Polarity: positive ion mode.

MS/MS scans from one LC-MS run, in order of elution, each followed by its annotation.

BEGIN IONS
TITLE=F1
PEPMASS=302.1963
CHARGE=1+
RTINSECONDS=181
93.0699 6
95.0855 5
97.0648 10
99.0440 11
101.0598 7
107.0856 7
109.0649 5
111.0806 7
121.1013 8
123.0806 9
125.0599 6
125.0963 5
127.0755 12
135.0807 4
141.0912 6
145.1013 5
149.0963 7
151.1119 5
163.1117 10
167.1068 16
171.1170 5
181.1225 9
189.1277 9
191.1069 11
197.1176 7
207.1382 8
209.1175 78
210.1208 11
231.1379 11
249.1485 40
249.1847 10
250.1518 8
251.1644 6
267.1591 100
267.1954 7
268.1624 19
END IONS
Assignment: Likely formula C15H24O5 ([M+NH4]+, ion C15H28NO5+). Confidence 0.98.
Peak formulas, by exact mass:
  m/z 267.1591 C15H23O4+
  m/z 249.1485 C15H21O3+
  m/z 231.1379 C15H19O2+
  m/z 209.1175 C12H17O3+
  m/z 207.1382 C13H19O2+
  m/z 197.1176 C11H17O3+
  m/z 191.1069 C12H15O2+
  m/z 189.1277 C13H17O+
  m/z 181.1225 C11H17O2+
  m/z 171.1170 C13H15+
  m/z 167.1068 C10H15O2+
  m/z 163.1117 C11H15O+
  m/z 151.1119 C10H15O+
  m/z 149.0963 C10H13O+
  m/z 145.1013 C11H13+
  m/z 141.0912 C8H13O2+
  m/z 135.0807 C9H11O+
  m/z 127.0755 C7H11O2+
  m/z 125.0963 C8H13O+
  m/z 125.0599 C7H9O2+
  m/z 123.0806 C8H11O+
  m/z 121.1013 C9H13+
  m/z 111.0806 C7H11O+
  m/z 109.0649 C7H9O+
  m/z 107.0856 C8H11+
  m/z 101.0598 C5H9O2+
  m/z 99.0440 C5H7O2+
  m/z 97.0648 C6H9O+
  m/z 95.0855 C7H11+
  m/z 93.0699 C7H9+

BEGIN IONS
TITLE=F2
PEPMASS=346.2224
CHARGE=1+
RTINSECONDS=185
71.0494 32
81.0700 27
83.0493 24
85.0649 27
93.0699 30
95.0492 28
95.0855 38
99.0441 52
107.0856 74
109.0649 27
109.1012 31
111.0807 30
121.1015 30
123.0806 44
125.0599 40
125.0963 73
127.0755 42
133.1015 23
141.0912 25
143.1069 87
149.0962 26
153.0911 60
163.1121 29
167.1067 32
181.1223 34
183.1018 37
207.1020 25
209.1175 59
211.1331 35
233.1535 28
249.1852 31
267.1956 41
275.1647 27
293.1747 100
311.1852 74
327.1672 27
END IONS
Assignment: Likely formula C17H28O6 ([M+NH4]+, ion C17H32NO6+). Confidence 0.95.
Peak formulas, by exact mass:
  m/z 311.1852 C17H27O5+
  m/z 293.1747 C17H25O4+
  m/z 275.1647 C17H23O3+
  m/z 267.1956 C16H27O3+
  m/z 249.1852 C16H25O2+
  m/z 233.1535 C15H21O2+
  m/z 211.1331 C12H19O3+
  m/z 183.1018 C10H15O3+
  m/z 181.1223 C11H17O2+
  m/z 167.1067 C10H15O2+
  m/z 163.1121 C11H15O+
  m/z 153.0911 C9H13O2+
  m/z 149.0962 C10H13O+
  m/z 143.1069 C8H15O2+
  m/z 141.0912 C8H13O2+
  m/z 133.1015 C10H13+
  m/z 127.0755 C7H11O2+
  m/z 125.0963 C8H13O+
  m/z 125.0599 C7H9O2+
  m/z 123.0806 C8H11O+
  m/z 121.1015 C9H13+
  m/z 111.0807 C7H11O+
  m/z 109.1012 C8H13+
  m/z 109.0649 C7H9O+
  m/z 107.0856 C8H11+
  m/z 99.0441 C5H7O2+
  m/z 95.0855 C7H11+
  m/z 95.0492 C6H7O+
  m/z 93.0699 C7H9+
  m/z 85.0649 C5H9O+
  m/z 83.0493 C5H7O+
  m/z 81.0700 C6H9+
  m/z 71.0494 C4H7O+

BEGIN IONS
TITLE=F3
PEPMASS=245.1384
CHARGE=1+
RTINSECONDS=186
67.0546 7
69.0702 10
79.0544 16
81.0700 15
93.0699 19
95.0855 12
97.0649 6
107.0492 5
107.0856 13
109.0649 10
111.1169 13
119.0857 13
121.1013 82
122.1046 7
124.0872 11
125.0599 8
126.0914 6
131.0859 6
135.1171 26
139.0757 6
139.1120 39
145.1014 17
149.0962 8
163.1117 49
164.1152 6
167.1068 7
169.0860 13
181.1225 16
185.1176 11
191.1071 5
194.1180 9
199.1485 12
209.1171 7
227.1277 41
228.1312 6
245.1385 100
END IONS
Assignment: Likely formula C12H20O5 ([M+H]+, ion C12H21O5+). Confidence 0.93.
Candidates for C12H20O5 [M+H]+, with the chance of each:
  9% Pandangolide 1a, CC1CCCCCC(O)C(=O)C(O)CC(=O)O1
  5% 6-[5-(carboxymethyl)oxolan-2-yl]hexanoic acid, O=C(O)CCCCCC1CCC(CC(=O)O)O1
  3% O=C(O)CCCCCCCC1OC(=O)CC1O
  83% none of these
Peak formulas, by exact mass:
  m/z 245.1385 C12H21O5+ (precursor)
  m/z 227.1277 C12H19O4+
  m/z 209.1171 C12H17O3+
  m/z 191.1071 C12H15O2+
  m/z 185.1176 C10H17O3+
  m/z 181.1225 C11H17O2+
  m/z 169.0860 C9H13O3+
  m/z 167.1068 C10H15O2+
  m/z 163.1117 C11H15O+
  m/z 149.0962 C10H13O+
  m/z 145.1014 C11H13+
  m/z 139.1120 C9H15O+
  m/z 139.0757 C8H11O2+
  m/z 135.1171 C10H15+
  m/z 131.0859 C10H11+
  m/z 125.0599 C7H9O2+
  m/z 121.1013 C9H13+
  m/z 119.0857 C9H11+
  m/z 111.1169 C8H15+
  m/z 109.0649 C7H9O+
  m/z 107.0856 C8H11+
  m/z 107.0492 C7H7O+
  m/z 97.0649 C6H9O+
  m/z 95.0855 C7H11+
  m/z 93.0699 C7H9+
  m/z 81.0700 C6H9+
  m/z 79.0544 C6H7+
  m/z 69.0702 C5H9+
  m/z 67.0546 C5H7+

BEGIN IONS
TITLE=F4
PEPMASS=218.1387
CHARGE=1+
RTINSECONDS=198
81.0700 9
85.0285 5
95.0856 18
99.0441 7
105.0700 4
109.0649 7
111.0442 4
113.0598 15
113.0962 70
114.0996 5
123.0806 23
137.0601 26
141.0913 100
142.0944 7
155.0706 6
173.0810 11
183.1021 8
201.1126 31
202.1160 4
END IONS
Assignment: Ion formula C10H20NO4+; adduct and structure open. Confidence 1.00.
Peak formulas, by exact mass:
  m/z 201.1126 C10H17O4+
  m/z 183.1021 C10H15O3+
  m/z 173.0810 C8H13O4+
  m/z 155.0706 C8H11O3+
  m/z 141.0913 C8H13O2+
  m/z 137.0601 C8H9O2+
  m/z 123.0806 C8H11O+
  m/z 113.0962 C7H13O+
  m/z 113.0598 C6H9O2+
  m/z 111.0442 C6H7O2+
  m/z 109.0649 C7H9O+
  m/z 105.0700 C8H9+
  m/z 99.0441 C5H7O2+
  m/z 95.0856 C7H11+
  m/z 85.0285 C4H5O2+
  m/z 81.0700 C6H9+

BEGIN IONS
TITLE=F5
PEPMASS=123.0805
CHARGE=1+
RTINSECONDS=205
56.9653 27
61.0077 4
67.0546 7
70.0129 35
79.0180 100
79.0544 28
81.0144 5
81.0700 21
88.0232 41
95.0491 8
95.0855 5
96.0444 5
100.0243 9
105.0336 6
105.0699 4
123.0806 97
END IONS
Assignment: Likely formula C8H10O ([M+H]+, ion C8H11O+). Confidence 0.98.
Peak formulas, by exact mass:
  m/z 123.0806 C8H11O+ (precursor)
  m/z 105.0699 C8H9+
  m/z 95.0855 C7H11+
  m/z 95.0491 C6H7O+
  m/z 81.0700 C6H9+
  m/z 79.0544 C6H7+
  m/z 79.0180 C5H3O+
  m/z 67.0546 C5H7+

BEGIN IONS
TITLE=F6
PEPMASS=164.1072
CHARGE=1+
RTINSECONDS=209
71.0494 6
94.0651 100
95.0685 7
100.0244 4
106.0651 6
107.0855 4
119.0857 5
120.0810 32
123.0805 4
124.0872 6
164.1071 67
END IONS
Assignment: Likely formula C10H13NO ([M+H]+, ion C10H14NO+). Confidence 0.96.
Peak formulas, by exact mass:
  m/z 164.1071 C10H14NO+ (precursor)
  m/z 123.0805 C8H11O+
  m/z 120.0810 C8H10N+
  m/z 119.0857 C9H11+
  m/z 107.0855 C8H11+
  m/z 106.0651 C7H8N+
  m/z 94.0651 C6H8N+
  m/z 71.0494 C4H7O+

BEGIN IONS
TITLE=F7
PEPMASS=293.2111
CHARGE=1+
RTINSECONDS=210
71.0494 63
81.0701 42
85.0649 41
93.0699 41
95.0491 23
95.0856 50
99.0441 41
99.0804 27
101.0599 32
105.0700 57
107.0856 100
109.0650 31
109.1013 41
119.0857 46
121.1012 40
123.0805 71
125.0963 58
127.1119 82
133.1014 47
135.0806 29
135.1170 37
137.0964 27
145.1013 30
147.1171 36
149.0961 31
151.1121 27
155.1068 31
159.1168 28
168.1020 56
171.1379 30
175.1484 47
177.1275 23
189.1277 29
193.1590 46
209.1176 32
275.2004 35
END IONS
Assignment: Ion formula C18H29O3+; adduct and structure open. Confidence 1.00.
Peak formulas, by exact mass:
  m/z 275.2004 C18H27O2+
  m/z 209.1176 C12H17O3+
  m/z 193.1590 C13H21O+
  m/z 189.1277 C13H17O+
  m/z 177.1275 C12H17O+
  m/z 175.1484 C13H19+
  m/z 171.1379 C10H19O2+
  m/z 159.1168 C12H15+
  m/z 155.1068 C9H15O2+
  m/z 151.1121 C10H15O+
  m/z 149.0961 C10H13O+
  m/z 147.1171 C11H15+
  m/z 145.1013 C11H13+
  m/z 137.0964 C9H13O+
  m/z 135.1170 C10H15+
  m/z 135.0806 C9H11O+
  m/z 133.1014 C10H13+
  m/z 127.1119 C8H15O+
  m/z 125.0963 C8H13O+
  m/z 123.0805 C8H11O+
  m/z 121.1012 C9H13+
  m/z 119.0857 C9H11+
  m/z 109.1013 C8H13+
  m/z 109.0650 C7H9O+
  m/z 107.0856 C8H11+
  m/z 105.0700 C8H9+
  m/z 101.0599 C5H9O2+
  m/z 99.0804 C6H11O+
  m/z 99.0441 C5H7O2+
  m/z 95.0856 C7H11+
  m/z 95.0491 C6H7O+
  m/z 93.0699 C7H9+
  m/z 85.0649 C5H9O+
  m/z 81.0701 C6H9+
  m/z 71.0494 C4H7O+

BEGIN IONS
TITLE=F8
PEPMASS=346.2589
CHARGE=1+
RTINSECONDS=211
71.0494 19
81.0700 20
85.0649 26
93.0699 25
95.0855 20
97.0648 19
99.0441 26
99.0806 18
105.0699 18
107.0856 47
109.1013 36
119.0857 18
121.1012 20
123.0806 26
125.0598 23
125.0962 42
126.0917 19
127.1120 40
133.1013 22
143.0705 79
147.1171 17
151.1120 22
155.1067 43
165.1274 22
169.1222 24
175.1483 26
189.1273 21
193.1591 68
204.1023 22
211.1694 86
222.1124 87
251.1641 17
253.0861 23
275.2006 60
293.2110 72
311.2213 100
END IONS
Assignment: Likely formula C18H32O5 ([M+NH4]+, ion C18H36NO5+). Confidence 0.92.
Peak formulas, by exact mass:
  m/z 311.2213 C18H31O4+
  m/z 293.2110 C18H29O3+
  m/z 275.2006 C18H27O2+
  m/z 251.1641 C15H23O3+
  m/z 211.1694 C13H23O2+
  m/z 189.1273 C13H17O+
  m/z 175.1483 C13H19+
  m/z 169.1222 C10H17O2+
  m/z 165.1274 C11H17O+
  m/z 155.1067 C9H15O2+
  m/z 151.1120 C10H15O+
  m/z 147.1171 C11H15+
  m/z 143.0705 C7H11O3+
  m/z 133.1013 C10H13+
  m/z 127.1120 C8H15O+
  m/z 125.0962 C8H13O+
  m/z 125.0598 C7H9O2+
  m/z 123.0806 C8H11O+
  m/z 121.1012 C9H13+
  m/z 119.0857 C9H11+
  m/z 109.1013 C8H13+
  m/z 107.0856 C8H11+
  m/z 105.0699 C8H9+
  m/z 99.0806 C6H11O+
  m/z 99.0441 C5H7O2+
  m/z 97.0648 C6H9O+
  m/z 95.0855 C7H11+
  m/z 93.0699 C7H9+
  m/z 85.0649 C5H9O+
  m/z 81.0700 C6H9+
  m/z 71.0494 C4H7O+

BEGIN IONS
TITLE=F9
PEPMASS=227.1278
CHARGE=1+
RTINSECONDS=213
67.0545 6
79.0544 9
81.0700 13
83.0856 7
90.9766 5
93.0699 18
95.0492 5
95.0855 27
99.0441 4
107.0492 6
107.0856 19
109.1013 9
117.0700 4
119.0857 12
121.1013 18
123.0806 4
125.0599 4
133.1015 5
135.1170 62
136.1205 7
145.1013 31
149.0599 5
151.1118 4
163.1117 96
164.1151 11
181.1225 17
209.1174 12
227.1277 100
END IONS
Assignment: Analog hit: Dodecanedioic acid | O=C(O)CCCCCCCCCCC(=O)O | [M+H]+ | delta -4.0313 | -H4. That gives C12H18O4 ([M+H]+). The scaffold is a hypothesis.
Peak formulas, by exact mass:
  m/z 227.1277 C12H19O4+ (precursor)
  m/z 209.1174 C12H17O3+
  m/z 181.1225 C11H17O2+
  m/z 163.1117 C11H15O+
  m/z 145.1013 C11H13+
  m/z 135.1170 C10H15+
  m/z 133.1015 C10H13+
  m/z 125.0599 C7H9O2+
  m/z 121.1013 C9H13+
  m/z 119.0857 C9H11+
  m/z 117.0700 C9H9+
  m/z 109.1013 C8H13+
  m/z 107.0856 C8H11+
  m/z 107.0492 C7H7O+
  m/z 95.0855 C7H11+
  m/z 95.0492 C6H7O+
  m/z 93.0699 C7H9+
  m/z 83.0856 C6H11+
  m/z 81.0700 C6H9+
  m/z 79.0544 C6H7+
  m/z 67.0545 C5H7+

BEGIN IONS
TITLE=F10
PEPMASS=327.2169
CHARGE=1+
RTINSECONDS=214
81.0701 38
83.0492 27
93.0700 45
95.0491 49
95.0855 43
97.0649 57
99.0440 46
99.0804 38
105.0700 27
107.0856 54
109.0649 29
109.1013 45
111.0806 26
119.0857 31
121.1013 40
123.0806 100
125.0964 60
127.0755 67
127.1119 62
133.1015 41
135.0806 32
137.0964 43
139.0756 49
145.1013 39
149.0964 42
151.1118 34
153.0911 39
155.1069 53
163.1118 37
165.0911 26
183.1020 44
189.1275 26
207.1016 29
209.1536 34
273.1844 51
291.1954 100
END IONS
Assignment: Ion formula C18H31O5+; adduct and structure open. Confidence 0.96.
Peak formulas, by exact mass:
  m/z 291.1954 C18H27O3+
  m/z 273.1844 C18H25O2+
  m/z 209.1536 C13H21O2+
  m/z 183.1020 C10H15O3+
  m/z 165.0911 C10H13O2+
  m/z 163.1118 C11H15O+
  m/z 155.1069 C9H15O2+
  m/z 153.0911 C9H13O2+
  m/z 151.1118 C10H15O+
  m/z 149.0964 C10H13O+
  m/z 145.1013 C11H13+
  m/z 139.0756 C8H11O2+
  m/z 137.0964 C9H13O+
  m/z 135.0806 C9H11O+
  m/z 133.1015 C10H13+
  m/z 127.1119 C8H15O+
  m/z 127.0755 C7H11O2+
  m/z 125.0964 C8H13O+
  m/z 123.0806 C8H11O+
  m/z 121.1013 C9H13+
  m/z 119.0857 C9H11+
  m/z 111.0806 C7H11O+
  m/z 109.1013 C8H13+
  m/z 109.0649 C7H9O+
  m/z 107.0856 C8H11+
  m/z 105.0700 C8H9+
  m/z 99.0804 C6H11O+
  m/z 99.0440 C5H7O2+
  m/z 97.0649 C6H9O+
  m/z 95.0855 C7H11+
  m/z 95.0491 C6H7O+
  m/z 93.0700 C7H9+
  m/z 83.0492 C5H7O+
  m/z 81.0701 C6H9+

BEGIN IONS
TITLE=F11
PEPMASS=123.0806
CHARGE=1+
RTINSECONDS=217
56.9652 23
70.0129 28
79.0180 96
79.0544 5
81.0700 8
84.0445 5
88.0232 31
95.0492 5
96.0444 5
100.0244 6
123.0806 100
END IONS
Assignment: Likely formula C8H10O ([M+H]+, ion C8H11O+). Confidence 0.99.
Peak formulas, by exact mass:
  m/z 123.0806 C8H11O+ (precursor)
  m/z 95.0492 C6H7O+
  m/z 81.0700 C6H9+
  m/z 79.0544 C6H7+
  m/z 79.0180 C5H3O+

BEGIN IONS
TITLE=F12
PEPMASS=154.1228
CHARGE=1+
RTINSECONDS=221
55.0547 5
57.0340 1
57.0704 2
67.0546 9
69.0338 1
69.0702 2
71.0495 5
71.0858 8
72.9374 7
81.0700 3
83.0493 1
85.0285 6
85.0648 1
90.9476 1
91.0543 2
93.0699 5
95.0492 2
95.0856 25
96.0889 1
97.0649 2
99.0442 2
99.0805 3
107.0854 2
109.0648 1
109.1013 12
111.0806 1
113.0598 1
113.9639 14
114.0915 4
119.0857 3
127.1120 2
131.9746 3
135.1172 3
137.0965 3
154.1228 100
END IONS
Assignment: Ion formula C9H16NO+; adduct and structure open. This ion alone may not settle the call. Confidence 0.95.
Peak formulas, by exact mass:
  m/z 154.1228 C9H16NO+ (precursor)
  m/z 137.0965 C9H13O+
  m/z 127.1120 C8H15O+
  m/z 119.0857 C9H11+
  m/z 111.0806 C7H11O+
  m/z 109.1013 C8H13+
  m/z 109.0648 C7H9O+
  m/z 107.0854 C8H11+
  m/z 99.0805 C6H11O+
  m/z 97.0649 C6H9O+
  m/z 95.0856 C7H11+
  m/z 95.0492 C6H7O+
  m/z 93.0699 C7H9+
  m/z 91.0543 C7H7+
  m/z 85.0648 C5H9O+
  m/z 83.0493 C5H7O+
  m/z 81.0700 C6H9+
  m/z 71.0858 C5H11+
  m/z 71.0495 C4H7O+
  m/z 69.0702 C5H9+
  m/z 69.0338 C4H5O+
  m/z 67.0546 C5H7+
  m/z 57.0704 C4H9+
  m/z 57.0340 C3H5O+
  m/z 55.0547 C4H7+
